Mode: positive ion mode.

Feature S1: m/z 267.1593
over 20%:
69.0702 [C5H9+ (C10H14O4 lost)], 81.0701 [C6H9+ (C9H14O4 lost)], 109.0648 [C7H9O+ (C8H14O3 lost)], 137.0597 [C8H9O2+ (C7H14O2 lost)], 139.1117 [C9H15O+ (C6H8O3 lost)], 249.1849
up to 20%:
55.0184 [C3H3O+], 55.0546 [C4H7+], 67.0546 [C5H7+], 79.0545 [C6H7+ (C9H16O4 lost)], 93.0699 [C7H9+ (C8H14O4 lost)], 95.0491 [C6H7O+ (C9H16O3 lost)], 95.0856 [C7H11+ (C8H12O4 lost)], 97.0649 [C6H9O+ (C9H14O3 lost)], 107.0855 [C8H11+ (C7H12O4 lost)], 109.1012 [C8H13+ (C7H10O4 lost)], 119.0855 [C9H11+ (C6H12O4 lost)], 121.1012, 133.1011 [C10H13+ (C5H10O4 lost)], 165.0908 [C10H13O2+ (C5H10O2 lost)], 249.1478 [C15H21O3+ (H2O lost)], 267.1591 [C15H23O4+ precursor]
Interpretation: Ion formula C15H23O4+; adduct and structure open. It comes off at 308 s.

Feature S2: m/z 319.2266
over 20%:
135.0804 [C9H11O+ (C11H20O2 lost)], 301.2161 [C20H29O2+ (H2O lost)], 319.2259 [C20H31O3+ precursor]
up to 20%:
67.0545 [C5H7+], 91.0543 [C7H7+], 93.0700 [C7H9+], 95.0855 [C7H11+], 97.0650 [C6H9O+], 105.0700 [C8H9+], 107.0857 [C8H11+], 109.1015 [C8H13+], 111.0804 [C7H11O+], 117.0702 [C9H9+], 119.0855 [C9H11+], 121.1014, 131.0857 [C10H11+ (C10H20O3 lost)], 133.1013 [C10H13+ (C10H18O3 lost)], 149.0962 [C10H13O+ (C10H18O2 lost)], 151.0366, 163.1112 [C11H15O+ (C9H16O2 lost)], 177.1273 [C12H17O+ (C8H14O2 lost)], 197.0810
Interpretation: Ion formula C20H31O3+; adduct and structure open. It comes off at 312 s.

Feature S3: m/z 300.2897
over 20%:
69.0702 [C5H9+], 300.2896 [C18H38NO2+ precursor]
up to 20%:
57.0705 [C4H9+], 71.0858 [C5H11+], 81.0699 [C6H9+], 83.0855 [C6H11+], 85.1013 [C6H13+], 93.0698 [C7H9+], 95.0856 [C7H11+], 97.1013 [C7H13+], 121.1008, 135.1167 [C10H15+ (C8H23NO2 lost)], 149.1331 [C11H17+ (C7H21NO2 lost)], 156.0881, 159.1185, 168.9034, 184.1197, 247.2426 [C18H31+ (2 H2O + NH3 lost)], 264.1826, 265.2530 [C18H33O+ (H2O + NH3 lost)], 282.1938, 283.7854
Interpretation: Ion formula C18H38NO2+; adduct and structure open. It comes off at 310 s.

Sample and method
Source given for the study: environmental samples
Instrument: Q Exactive
Method: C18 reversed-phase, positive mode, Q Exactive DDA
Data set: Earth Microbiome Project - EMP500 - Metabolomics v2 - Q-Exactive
